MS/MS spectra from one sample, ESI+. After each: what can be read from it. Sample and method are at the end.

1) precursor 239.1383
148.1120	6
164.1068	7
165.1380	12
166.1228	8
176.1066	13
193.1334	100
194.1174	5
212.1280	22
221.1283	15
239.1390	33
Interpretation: The ion is C12H19N2O3+. RT 27.2 min. CE 35.
Peak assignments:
148.1120 = C10H14N+ (C2H5NO3 lost)
164.1068 = C10H14NO+ (C2H5NO2 lost)
165.1380 = C10H17N2+ (C2H2O3 lost)
166.1228 = C10H16NO+ (C2H3NO2 lost)
176.1066 = C11H14NO+ (CH5NO2 lost)
193.1334 = C11H17N2O+ (CH2O2 lost)
194.1174 = C11H16NO2+ (CH3NO lost)
212.1280 = C11H18NO3+ (HCN lost)
221.1283 = C12H17N2O2+ (H2O lost)
239.1390 = C12H19N2O3+ (precursor)
Candidates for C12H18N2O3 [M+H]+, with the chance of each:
O=C(O)C1C2CNCC(C2)C2CCCC(=O)N21, p=0.04
2-amino-6-(2-formyl-5-methylpyrrol-1-yl)hexanoic acid, Cc1ccc(C=O)n1CCCCC(N)C(=O)O (in silico), p=0.04
O=C(O)C1CC2(CN1)CC1(CCCC1)NC2=O, p=0.03
not listed, p=0.89

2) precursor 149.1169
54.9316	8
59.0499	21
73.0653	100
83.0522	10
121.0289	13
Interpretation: C7H17O3+; most likely C7H16O3 as [M+H]+. No structure assigned. Likely class: Organooxygen compounds. RT 27.5 min. CE 35.
Peak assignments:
59.0499 = C3H7O+ (C4H10O2 lost)
73.0653 = C4H9O+ (C3H8O2 lost)
Candidates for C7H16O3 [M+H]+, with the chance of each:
1-(1-methoxypropan-2-yloxy)propan-2-ol, COCC(C)OCC(C)O, p=0.21
2-(2-methoxypropoxy)propan-1-ol, COC(C)COC(C)CO, p=0.03
not listed, p=0.76

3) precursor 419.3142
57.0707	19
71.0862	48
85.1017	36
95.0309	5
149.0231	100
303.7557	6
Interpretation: Formula only (level 4): ion C26H43O4+; adduct uncertain. RT 27.6 min. CE 35.
Peak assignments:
57.0707 = C4H9+
71.0862 = C5H11+
85.1017 = C6H13+
149.0231 = C8H5O3+

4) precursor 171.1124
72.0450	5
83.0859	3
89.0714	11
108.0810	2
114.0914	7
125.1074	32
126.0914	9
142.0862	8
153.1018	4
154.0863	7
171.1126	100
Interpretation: The ion is C8H15N2O2+. RT 27.6 min. CE 35.
Peak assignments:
72.0450 = C3H6NO+ (C5H9NO lost)
83.0859 = C6H11+ (C2H4N2O2 lost)
89.0714 = C3H9N2O+ (C5H6O lost)
108.0810 = C7H10N+ (CH5NO2 lost)
114.0914 = C6H12NO+ (C2H3NO lost)
125.1074 = C7H13N2+ (CH2O2 lost)
126.0914 = C7H12NO+ (CH3NO lost)
142.0862 = C7H12NO2+ (CH3N lost)
153.1018 = C8H13N2O+ (H2O lost)
154.0863 = C8H12NO2+ (NH3 lost)
171.1126 = C8H15N2O2+ (precursor)
Candidates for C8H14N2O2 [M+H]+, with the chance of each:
1,5-diazecane-2,6-dione, O=C1CCCCNC(=O)CCN1, p=0.10
not listed, p=0.90

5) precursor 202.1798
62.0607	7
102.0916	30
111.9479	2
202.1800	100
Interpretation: The ion is C11H24NO2+. RT 27.9 min. CE 35.
Peak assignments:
62.0607 = C2H8NO+
102.0916 = C5H12NO+
202.1800 = C11H24NO2+ (precursor)
Candidates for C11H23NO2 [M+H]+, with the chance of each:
4-Hydroxy-1-(2-hydroxyethyl)-2,2,6,6-tetramethylpiperidine, CC1(C)CC(O)CC(C)(C)N1CCO, p=0.35
not listed, p=0.65

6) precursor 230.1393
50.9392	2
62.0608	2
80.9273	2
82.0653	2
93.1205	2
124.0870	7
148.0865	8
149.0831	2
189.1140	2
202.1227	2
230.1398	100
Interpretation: The ion is C12H16N5+. Likely class: Diazines. RT 27.5 min. CE 35.
Peak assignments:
82.0653 = C5H8N+
124.0870 = C6H10N3+
148.0865 = C8H10N3+ (C4H6N2 lost)
149.0831 = C7H9N4+ (C5H7N lost)
189.1140 = C10H13N4+ (C2H3N lost)
230.1398 = C12H16N5+ (precursor)

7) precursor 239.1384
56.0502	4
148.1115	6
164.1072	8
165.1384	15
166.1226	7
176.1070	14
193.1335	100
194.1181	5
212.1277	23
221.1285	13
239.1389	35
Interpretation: The ion is C12H19N2O3+. Likely class: Carboxylic acids and derivatives. RT 27.6 min. CE 35.
Peak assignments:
56.0502 = C3H6N+
148.1115 = C10H14N+ (C2H5NO3 lost)
164.1072 = C10H14NO+ (C2H5NO2 lost)
165.1384 = C10H17N2+ (C2H2O3 lost)
166.1226 = C10H16NO+ (C2H3NO2 lost)
176.1070 = C11H14NO+ (CH5NO2 lost)
193.1335 = C11H17N2O+ (CH2O2 lost)
194.1181 = C11H16NO2+ (CH3NO lost)
212.1277 = C11H18NO3+ (HCN lost)
221.1285 = C12H17N2O2+ (H2O lost)
239.1389 = C12H19N2O3+ (precursor)
Candidates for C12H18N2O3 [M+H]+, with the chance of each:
O=C(O)C1C2CNCC(C2)C2CCCC(=O)N21, p=0.04
2-amino-6-(2-formyl-5-methylpyrrol-1-yl)hexanoic acid, Cc1ccc(C=O)n1CCCCC(N)C(=O)O (in silico), p=0.04
O=C(O)C1CC2(CN1)CC1(CCCC1)NC2=O, p=0.03
not listed, p=0.89

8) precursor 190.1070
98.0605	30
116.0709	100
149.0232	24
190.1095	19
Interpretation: The ion is C8H16NO4+. Likely class: Carboxylic acids and derivatives. RT 28.0 min. CE 35.
Peak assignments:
98.0605 = C5H8NO+ (C3H8O3 lost)
116.0709 = C5H10NO2+ (C3H6O2 lost)
190.1095 = C8H16NO4+ (precursor)

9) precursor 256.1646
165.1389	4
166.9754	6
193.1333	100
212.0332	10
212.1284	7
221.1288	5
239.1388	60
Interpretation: C12H22N3O3+; most likely C12H18N2O3 as [M+NH4]+. No structure assigned. RT 27.4 min. CE 35.
Peak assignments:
165.1389 = C10H17N2+ (C2H5NO3 lost)
193.1333 = C11H17N2O+ (CH5NO2 lost)
212.1284 = C11H18NO3+ (CH4N2 lost)
221.1288 = C12H17N2O2+ (H2O + NH3 lost)
239.1388 = C12H19N2O3+ (NH3 lost)

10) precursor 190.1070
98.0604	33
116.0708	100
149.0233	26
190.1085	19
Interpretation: The ion is C8H16NO4+. Likely class: Carboxylic acids and derivatives. RT 27.2 min. CE 35.
Peak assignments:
98.0604 = C5H8NO+ (C3H8O3 lost)
116.0708 = C5H10NO2+ (C3H6O2 lost)
190.1085 = C8H16NO4+ (precursor)

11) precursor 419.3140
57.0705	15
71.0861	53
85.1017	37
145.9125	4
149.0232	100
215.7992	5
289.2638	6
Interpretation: Formula only (level 4): ion C26H43O4+; adduct uncertain. RT 27.2 min. CE 35.
Peak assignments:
57.0705 = C4H9+
71.0861 = C5H11+
85.1017 = C6H13+
149.0232 = C8H5O3+

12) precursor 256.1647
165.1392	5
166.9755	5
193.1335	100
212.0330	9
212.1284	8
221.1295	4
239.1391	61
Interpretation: C12H22N3O3+; most likely C12H18N2O3 as [M+NH4]+. No structure assigned. RT 27.9 min. CE 35.
Peak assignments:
165.1392 = C10H17N2+ (C2H5NO3 lost)
193.1335 = C11H17N2O+ (CH5NO2 lost)
212.1284 = C11H18NO3+ (CH4N2 lost)
221.1295 = C12H17N2O2+ (H2O + NH3 lost)
239.1391 = C12H19N2O3+ (NH3 lost)

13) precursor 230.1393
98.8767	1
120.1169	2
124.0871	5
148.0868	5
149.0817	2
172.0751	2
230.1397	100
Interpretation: Tentative composition C12H16N5+. RT 27.1 min. CE 35.
Peak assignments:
124.0871 = C6H10N3+
148.0868 = C8H10N3+ (C4H6N2 lost)
149.0817 = C7H9N4+ (C5H7N lost)
172.0751 = C9H8N4+•
230.1397 = C12H16N5+ (precursor)

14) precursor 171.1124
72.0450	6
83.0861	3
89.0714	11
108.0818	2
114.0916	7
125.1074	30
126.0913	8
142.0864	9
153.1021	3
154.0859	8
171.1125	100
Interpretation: The ion is C8H15N2O2+. RT 27.2 min. CE 35.
Peak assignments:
72.0450 = C3H6NO+ (C5H9NO lost)
83.0861 = C6H11+ (C2H4N2O2 lost)
89.0714 = C3H9N2O+ (C5H6O lost)
108.0818 = C7H10N+ (CH5NO2 lost)
114.0916 = C6H12NO+ (C2H3NO lost)
125.1074 = C7H13N2+ (CH2O2 lost)
126.0913 = C7H12NO+ (CH3NO lost)
142.0864 = C7H12NO2+ (CH3N lost)
153.1021 = C8H13N2O+ (H2O lost)
154.0859 = C8H12NO2+ (NH3 lost)
171.1125 = C8H15N2O2+ (precursor)
Candidates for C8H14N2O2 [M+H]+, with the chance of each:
1,5-diazecane-2,6-dione, O=C1CCCCNC(=O)CCN1, p=0.10
not listed, p=0.90

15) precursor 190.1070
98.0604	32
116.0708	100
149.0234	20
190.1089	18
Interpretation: The ion is C8H16NO4+. Likely class: Carboxylic acids and derivatives. RT 27.6 min. CE 35.
Peak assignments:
98.0604 = C5H8NO+ (C3H8O3 lost)
116.0708 = C5H10NO2+ (C3H6O2 lost)
190.1089 = C8H16NO4+ (precursor)

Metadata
Organism: Mus musculus
Instrument: Thermo Q Exactive Orbitrap
Preparation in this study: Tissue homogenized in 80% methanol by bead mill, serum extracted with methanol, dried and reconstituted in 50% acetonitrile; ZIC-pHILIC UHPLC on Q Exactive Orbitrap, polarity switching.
Treatment: 13C-glucose infusion of dam for 3 hours
Health: normal pregnancy (euglycemic)
Time: embryonic day 15
Genotype: wild type dam
Material: fetal brain
Data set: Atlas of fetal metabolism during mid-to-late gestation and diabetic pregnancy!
